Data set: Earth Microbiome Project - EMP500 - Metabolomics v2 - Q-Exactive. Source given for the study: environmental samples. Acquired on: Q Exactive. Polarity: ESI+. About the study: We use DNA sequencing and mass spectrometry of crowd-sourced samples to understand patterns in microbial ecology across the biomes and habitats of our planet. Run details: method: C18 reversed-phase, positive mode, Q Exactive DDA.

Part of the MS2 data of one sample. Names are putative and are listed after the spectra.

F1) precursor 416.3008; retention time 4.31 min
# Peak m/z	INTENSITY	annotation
216.1594	1.00	C11H22NO3+
198.1487	0.94	C11H20NO2+
86.0601	0.25	C4H8NO+
416.3000	0.22	C22H42NO6+ (precursor)
130.1226	0.11	C7H16NO+
87.0441	0.11	C4H7O2+
398.0863	0.09
339.0497	0.08
285.0392	0.07
98.0600	0.07	C5H8NO+
130.0862	0.04	C6H12NO2+
95.0854	0.04	C7H11+
F2) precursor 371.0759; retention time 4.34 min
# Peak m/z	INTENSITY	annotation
353.0656	1.00	C19H13O7+ (loss of H2O)
299.0548	0.20	C16H11O6+ (loss of C3H4O2)
85.0285	0.17	C4H5O2+
269.0439	0.12	C15H9O5+
193.0493	0.05	C10H9O4+
325.0701	0.05	C18H13O6+ (loss of CH2O2)
81.0701	0.05
241.0491	0.05	C14H9O4+
95.0857	0.04
F3) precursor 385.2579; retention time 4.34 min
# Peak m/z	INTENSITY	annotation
293.2109	1.00	C18H29O3+ (loss of C3H8O3)
193.1222	0.95	C12H17O2+
81.0336	0.81	C5H5O+
83.0856	0.73	C6H11+
211.1328	0.65	C12H19O3+
81.0700	0.53	C6H9+
385.2589	0.53	C21H37O6+ (precursor)
95.0491	0.44	C6H7O+
67.0546	0.41	C5H7+
95.0855	0.39	C7H11+
97.1012	0.39	C7H13+
125.0960	0.39	C8H13O+
55.0547	0.39	C4H7+
71.0858	0.38	C5H11+
93.0699	0.36	C7H9+
107.0855	0.36	C8H11+
119.0855	0.36	C9H11+
175.1115	0.35	C12H15O+
121.1011	0.33
99.0804	0.32	C6H11O+
91.0542	0.32	C7H7+
85.0285	0.31	C4H5O2+
147.1167	0.31
79.0544	0.31	C6H7+
111.0804	0.30	C7H11O+
105.0698	0.30	C8H9+
163.1117	0.30	C11H15O+
133.1012	0.29
157.1012	0.28	C12H13+
131.0855	0.27	C10H11+
189.1122	0.25	C9H17O4+
109.1012	0.25	C8H13+
275.2006	0.23	C18H27O2+
69.0702	0.21	C5H9+
149.0961	0.20	C10H13O+
57.0340	0.20	C3H5O+
F4) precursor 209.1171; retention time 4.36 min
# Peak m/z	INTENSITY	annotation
163.1117	1.00	C11H15O+ (loss of CH2O2)
145.1011	0.87
121.1011	0.82
209.1170	0.79	C12H17O3+ (precursor)
81.0336	0.79	C5H5O+
135.1167	0.75
93.0699	0.73	C7H9+
67.0546	0.70	C5H7+
81.0700	0.70	C6H9+
79.0544	0.58	C6H7+
149.0962	0.57	C10H13O+ (loss of C2H4O2)
107.0855	0.56	C8H11+
191.1066	0.55	C12H15O2+ (loss of H2O)
107.0491	0.53	C7H7O+
173.0959	0.48	C12H13O+ (loss of 2 H2O)
95.0855	0.42	C7H11+
83.0492	0.39	C5H7O+
95.0491	0.38	C6H7O+
111.0440	0.38	C6H7O2+ (loss of C6H10O)
91.0542	0.34	C7H7+
117.0699	0.31	C9H9+ (loss of C3H8O3)
131.0855	0.30	C10H11+ (loss of C2H6O3)
153.1273	0.30
119.0855	0.27	C9H11+ (loss of C3H6O3)
97.0648	0.24	C6H9O+
55.0184	0.23	C3H3O+
155.0853	0.23
111.0805	0.18	C7H11O+ (loss of C5H6O2)
145.0647	0.17	C10H9O+ (loss of C2H8O2)
105.0699	0.16	C8H9+
135.0805	0.16	C9H11O+ (loss of C3H6O2)
69.0701	0.16	C5H9+
109.0647	0.16	C7H9O+
181.1223	0.14
121.0647	0.12	C8H9O+ (loss of C4H8O2)
83.0856	0.12	C6H11+
F5) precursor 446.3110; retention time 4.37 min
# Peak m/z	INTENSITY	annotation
146.0811	1.00	C6H12NO3+
128.0706	0.30	C6H10NO2+
216.1595	0.21	C11H22NO3+
198.1487	0.20	C11H20NO2+
136.0617	0.18
246.1701	0.14	C12H24NO4+
87.0441	0.12	C4H7O2+
302.1961	0.12	C15H28NO5+
86.0601	0.08	C4H8NO+
332.2068	0.08	C16H30NO6+
60.0448	0.08	C2H6NO+
98.0600	0.07	C5H8NO+
252.1593	0.07
428.3018	0.05	C23H42NO6+ (loss of H2O)
173.1170	0.05	C9H17O3+
118.0859	0.04	C5H12NO2+
F6) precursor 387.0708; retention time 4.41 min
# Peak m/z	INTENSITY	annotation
369.0605	1.00	C19H13O8+ (loss of H2O)
97.1012	0.94
125.0961	0.91
259.0601	0.79	C14H11O5+
189.1121	0.65
341.0654	0.47	C18H13O7+ (loss of CH2O2)
313.0341	0.40	C16H9O7+ (loss of C3H6O2)
55.0547	0.34	C4H7+
107.0855	0.33
83.0857	0.32
79.0544	0.24	C6H7+
81.0700	0.18
231.0654	0.18	C13H11O4+
67.0546	0.17	C5H7+
313.0709	0.13	C17H13O6+ (loss of C2H2O3)
171.1017	0.12
143.1067	0.12
301.0704	0.12	C16H13O6+ (loss of C3H2O3)
153.0910	0.10
315.0865	0.10	C17H15O6+ (loss of C2O3)
69.0702	0.10
135.0804	0.09
351.2156	0.09
227.1272	0.08
93.0700	0.08	C7H9+
199.1329	0.07
325.0693	0.07
285.0757	0.07	C16H13O5+
95.0855	0.07
57.0340	0.06	C3H5O+
109.1014	0.06
69.0337	0.06	C4H5O+
369.2330	0.05
257.0444	0.05	C14H9O5+
297.0750	0.05	C17H13O5+ (loss of C2H2O4)
387.0691	0.05	C19H15O9+ (precursor)
F7) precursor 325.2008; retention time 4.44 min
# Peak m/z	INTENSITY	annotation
133.1011	1.00
325.2007	0.95	C18H29O5+ (precursor)
109.1011	0.83	C8H13+
97.0648	0.83	C6H9O+
151.1117	0.56	C10H15O+
81.0700	0.54	C6H9+
95.0854	0.48	C7H11+
107.0855	0.45	C8H11+
123.0803	0.43	C8H11O+
151.0753	0.41	C9H11O2+
93.0698	0.38	C7H9+
67.0545	0.37	C5H7+
289.1799	0.35	C18H25O3+ (loss of 2 H2O)
91.0542	0.34	C7H7+
271.0600	0.31
261.1848	0.29	C17H25O2+ (loss of CH2O2 + H2O)
183.1015	0.29	C10H15O3+
105.0698	0.28	C8H9+
55.0183	0.28	C3H3O+
307.1901	0.27	C18H27O4+ (loss of H2O)
69.0702	0.21	C5H9+
83.0492	0.21
111.0804	0.20
137.0959	0.20	C9H13O+
79.0544	0.20	C6H7+
119.0854	0.19	C9H11+
121.1010	0.17
95.0491	0.17	C6H7O+
135.1167	0.17
131.0855	0.17	C10H11+
165.0908	0.17	C10H13O2+
83.0855	0.16	C6H11+
55.0547	0.15	C4H7+
147.1167	0.15
109.0649	0.14	C7H9O+
123.1167	0.14	C9H15+
F8) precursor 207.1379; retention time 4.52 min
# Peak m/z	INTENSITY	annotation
93.0699	1.00	C7H9+
147.1167	0.90
207.1378	0.38	C13H19O2+ (precursor)
79.0544	0.31	C6H7+
171.1167	0.29	C13H15+ (loss of 2 H2O)
91.0542	0.26	C7H7+
189.1273	0.23	C13H17O+ (loss of H2O)
105.0698	0.20	C8H9+
67.0546	0.14	C5H7+
81.0700	0.13	C6H9+
119.0855	0.13	C9H11+ (loss of C4H8O2)
161.1324	0.13	C12H17+ (loss of CH2O2)
107.0855	0.12	C8H11+
145.1011	0.11	C11H13+ (loss of C2H6O2)
129.0698	0.10	C10H9+ (loss of C3H10O2)
133.1011	0.09
161.0961	0.07
95.0491	0.07	C6H7O+
143.0855	0.06	C11H11+ (loss of C2H8O2)
95.0854	0.05	C7H11+
69.0702	0.05	C5H9+
109.0648	0.05	C7H9O+ (loss of C6H10O)
F9) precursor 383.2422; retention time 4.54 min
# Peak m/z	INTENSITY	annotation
383.2407	1.00	C21H35O6+ (precursor)
81.0700	0.34	C6H9+
95.0855	0.32	C7H11+
67.0546	0.24	C5H7+
109.1012	0.22	C8H13+
85.0649	0.22
99.0804	0.21
93.0699	0.20	C7H9+
125.0961	0.20
71.0858	0.19	C5H11+
121.1011	0.19
79.0544	0.19	C6H7+
107.0855	0.19	C8H11+
57.0703	0.18	C4H9+
291.1954	0.16
83.0857	0.15	C6H11+
123.0803	0.15	C8H11O+
69.0702	0.14	C5H9+
223.1326	0.13
97.1012	0.13	C7H13+
137.0961	0.13
55.0547	0.13	C4H7+
151.1116	0.12
119.0856	0.12	C9H11+
57.0340	0.12	C3H5O+
91.0542	0.11	C7H7+
105.0699	0.11	C8H9+
111.0803	0.09	C7H11O+
135.0803	0.09	C9H11O+
155.1067	0.09	C9H15O2+
131.0857	0.09	C10H11+
133.1013	0.08
141.0908	0.08	C8H13O2+
273.1852	0.08
193.1224	0.08	C12H17O2+
149.0962	0.08	C10H13O+
F10) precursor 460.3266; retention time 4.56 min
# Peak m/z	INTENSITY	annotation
216.1595	1.00	C11H22NO3+
198.1488	1.00	C11H20NO2+
86.0601	0.26	C4H8NO+
460.3278	0.24	C24H46NO7+ (precursor)
87.0441	0.13	C4H7O2+
146.0811	0.13	C6H12NO3+
130.1226	0.11	C7H16NO+
98.0601	0.07	C5H8NO+
293.2107	0.05
95.0856	0.05	C7H11+
128.0706	0.05	C6H10NO2+
F11) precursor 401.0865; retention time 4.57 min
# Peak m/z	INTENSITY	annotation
369.0603	1.00	C19H13O8+ (loss of CH4O)
259.0600	0.30	C14H11O5+
313.0341	0.20	C16H9O7+ (loss of C4H8O2)
109.1011	0.16
81.0700	0.14	C6H9+
95.0855	0.12
67.0546	0.11	C5H7+
365.2490	0.10
107.0857	0.09	C8H11+
341.0650	0.09	C18H13O7+ (loss of C2H4O2)
241.0500	0.07	C14H9O4+
145.1012	0.07
129.0544	0.07	C6H9O3+
93.0701	0.07	C7H9+
119.0493	0.07	C8H7O+
83.0858	0.07
57.0340	0.07	C3H5O+
121.1011	0.06
163.1115	0.06
301.0708	0.06	C16H13O6+
119.0858	0.06	C9H11+
313.0698	0.06	C17H13O6+ (loss of C3H4O3)
297.0757	0.05	C17H13O5+
97.1013	0.05
337.0341	0.05
125.0962	0.05
229.1429	0.05
131.0860	0.05	C10H11+
231.0651	0.05	C13H11O4+
156.1147	0.05
383.2564	0.05
71.0495	0.05	C4H7O+
155.1065	0.05
135.1169	0.05
123.0807	0.04	C8H11O+
133.1009	0.04
F12) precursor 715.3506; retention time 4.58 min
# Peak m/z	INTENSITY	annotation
715.3508	1.00	C33H56NaO15+ (precursor)
553.2977	0.52	C27H46NaO10+
365.1055	0.15	C12H22NaO11+
347.0956	0.13	C12H20NaO10+
203.0529	0.10	C6H12NaO6+
259.0787	0.09	C9H16NaO7+
421.1296	0.09
391.2444	0.06	C21H36NaO5+
93.0703	0.04	C7H9+
185.0409	0.04
305.0876	0.03	C12H17O9+
180.9725	0.03
F13) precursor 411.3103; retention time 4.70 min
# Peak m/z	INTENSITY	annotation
347.2942	1.00	C23H39O2+ (loss of CH2O2 + H2O)
95.0855	0.92	C7H11+
81.0700	0.87	C6H9+
121.1011	0.82
135.1167	0.80
67.0546	0.57	C5H7+
57.0704	0.57	C4H9+
93.0699	0.55	C7H9+
109.1011	0.43	C8H13+
119.0856	0.40	C9H11+
107.0855	0.39	C8H11+
173.1324	0.38	C13H17+
133.1011	0.38
131.0855	0.37	C10H11+
311.2730	0.31	C23H35+
79.0544	0.31	C6H7+
145.1011	0.30	C11H13+
187.1479	0.29	C14H19+
329.2836	0.29	C23H37O+ (loss of CH6O4)
149.1324	0.28	C11H17+
105.0699	0.28	C8H9+
147.1167	0.27
169.1586	0.27	C11H21O+
127.1116	0.27	C8H15O+
91.0541	0.27	C7H7+
69.0702	0.26	C5H9+
97.0648	0.26	C6H9O+
393.3004	0.24	C24H41O4+ (loss of H2O)
83.0856	0.21	C6H11+
171.1167	0.20	C13H15+
183.1742	0.19	C12H23O+
375.2892	0.19	C24H39O3+ (loss of 2 H2O)
111.0804	0.19	C7H11O+
71.0859	0.19	C5H11+
161.1324	0.19	C12H17+
159.1169	0.18	C12H15+
F14) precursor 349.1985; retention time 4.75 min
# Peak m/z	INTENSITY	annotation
349.1986	1.00	C18H30NaO5+ (precursor)
219.1742	0.15	C15H23O+
119.0854	0.11	C9H11+
93.0699	0.09	C7H9+
95.0855	0.09	C7H11+
81.0700	0.09	C6H9+
133.1011	0.08
107.0854	0.08	C8H11+
105.0699	0.07	C8H9+
275.2006	0.06	C18H27O2+ (loss of H3NaO3)
67.0546	0.06	C5H7+
91.0542	0.06	C7H7+
79.0544	0.06	C6H7+
57.0340	0.06	C3H5O+
131.0854	0.05	C10H11+
109.1011	0.05	C8H13+
145.1011	0.05	C11H13+
121.1011	0.05
147.1168	0.05
159.1170	0.04	C12H15+
331.2633	0.04
137.0959	0.04	C9H13O+
149.0961	0.04	C10H13O+
251.1253	0.04	C12H20NaO4+ (loss of C6H10O)
57.0704	0.04	C4H9+
117.0696	0.03	C9H9+
69.0703	0.03	C5H9+
135.1166	0.03
109.0646	0.03	C7H9O+
161.1326	0.02	C12H17+
173.1326	0.02	C13H17+
257.1899	0.02	C18H25O+ (loss of H5NaO4)
83.0856	0.02	C6H11+
55.0547	0.02	C4H7+
71.0858	0.02	C5H11+
97.0648	0.02	C6H9O+
F15) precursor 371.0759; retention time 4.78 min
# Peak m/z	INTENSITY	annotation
353.0656	1.00	C19H13O7+ (loss of H2O)
299.0551	0.20	C16H11O6+ (loss of C3H4O2)
85.0285	0.19	C4H5O2+
269.0443	0.12	C15H9O5+
241.0495	0.06	C14H9O4+
325.0705	0.06	C18H13O6+ (loss of CH2O2)
193.0493	0.06	C10H9O4+
321.0394	0.05
F16) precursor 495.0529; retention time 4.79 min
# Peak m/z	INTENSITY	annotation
361.0318	1.00	C18H10NaO7+
379.0423	0.57	C18H12NaO8+
335.0526	0.42	C17H12NaO6+
F17) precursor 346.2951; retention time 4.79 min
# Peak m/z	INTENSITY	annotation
310.2739	1.00	C19H36NO2+ (loss of 2 H2O)
328.2845	0.68	C19H38NO3+ (loss of H2O)
346.2967	0.24	C19H40NO4+ (precursor)
74.0603	0.19	C3H8NO+
292.2633	0.17	C19H34NO+ (loss of 3 H2O)
104.0706	0.17	C4H10NO2+
96.0808	0.11	C6H10N+
94.0652	0.09	C6H8N+
95.0855	0.08	C7H11+
86.0602	0.07	C4H8NO+
262.2525	0.07	C18H32N+ (loss of CH8O4)
108.0808	0.06	C7H10N+
126.0913	0.06	C7H12NO+
57.0703	0.05	C4H9+
93.0699	0.05	C7H9+
72.0447	0.05	C3H6NO+
81.0699	0.05	C6H9+
67.0546	0.05	C5H7+
71.0859	0.04	C5H11+
91.0542	0.04	C7H7+
85.1012	0.04	C6H13+
F18) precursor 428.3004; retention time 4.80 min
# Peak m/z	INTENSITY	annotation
216.1594	1.00	C11H22NO3+
198.1487	0.93	C11H20NO2+
86.0601	0.33	C4H8NO+
302.1960	0.33	C15H28NO5+
98.0600	0.23	C5H8NO+
252.1594	0.18	C14H22NO3+
87.0441	0.16	C4H7O2+
130.1226	0.11	C7H16NO+
428.2996	0.10	C23H42NO6+ (precursor)
126.0549	0.07	C6H8NO2+
104.0707	0.06	C4H10NO2+
228.1593	0.05	C12H22NO3+
184.1329	0.05	C10H18NO2+
149.0960	0.05	C10H13O+
95.0854	0.05	C7H11+
314.1956	0.05	C16H28NO5+
410.2908	0.04	C23H40NO5+ (loss of H2O)
112.0756	0.04	C6H10NO+

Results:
F1 (416.3008): Ion formula C22H42NO6+; adduct and structure open.
F2 (371.0759): Ion formula C19H15O8+; adduct and structure open.
F3 (385.2579): Ion formula C21H37O6+; adduct and structure open.
F4 (209.1171): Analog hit: 5-(6-Methyl-6-hydroxyheptyl)furan-2(5H)-one | CC(C)(O)CCCCCC1C=CC(=O)O1 | [M+H-H2O]+ | delta +13.9793 | +O -H2. That gives C12H17O3+. The scaffold is a hypothesis.
F5 (446.3110): Ion formula probably C23H44NO7+.
F6 (387.0708): Ion formula C19H15O9+; adduct and structure open.
F7 (325.2008): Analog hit: FA 18:2;O3 | [M+H-2H2O]+ | delta +31.9898 | +O2. That gives C18H29O5+. Treat the relationship as a lead only.
F8 (207.1379): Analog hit: Dihydrojasmonic Acid | CCCCCC1C(=O)CCC1CC(=O)O | [M+H-H2O]+ | delta +12.0000 | +C. That gives C13H19O2+. Treat the relationship as a lead only.
F9 (383.2422): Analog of FA 20:3;O2; mass difference +43.9898, +CO2. So [M+H]+ of C21H34O6. The link is tentative.
F10 (460.3266): Ion formula probably C24H46NO7+.
F11 (401.0865): Ion formula probably C20H17O9+.
F12 (715.3506): Ion C33H56NaO15+, likely [M+Na]+ of C33H56O15; structure open.
F13 (411.3103): Ion C24H43O5+, likely [M+H]+ of C24H42O5; structure open.
F14 (349.1985): Ion formula C18H30NaO5+; adduct and structure open. Another ion of the same compound would help confirm this.
F15 (371.0759): Ion formula C19H15O8+; adduct and structure open.
F16 (495.0529): Best structure, with high confidence: Fumarprotocetraric Acid, Cc1cc(O)c(C=O)c2c1C(=O)Oc1c(COC(=O)C=CC(=O)O)c(O)c(C(=O)O)c(C)c1O2 (C22H16O12, [M+Na]+).
Candidates for C22H16O12 [M+Na]+, with the chance of each: Fumarprotocetraric Acid, Cc1cc(O)c(C=O)c2c1C(=O)Oc1c(COC(=O)C=CC(=O)O)c(O)c(C(=O)O)c(C)c1O2 0.93 | Cc1cc(O)c(C=O)c2c1C(=O)Oc1c(CC(=O)OC=CC(=O)O)c(O)c(C(=O)O)c(C)c1O2 0.05 | other 0.02
F17 (346.2951): Ion C19H40NO4+, likely [M+H]+ of C19H39NO4; structure open.
F18 (428.3004): Ion formula probably C23H42NO6+.
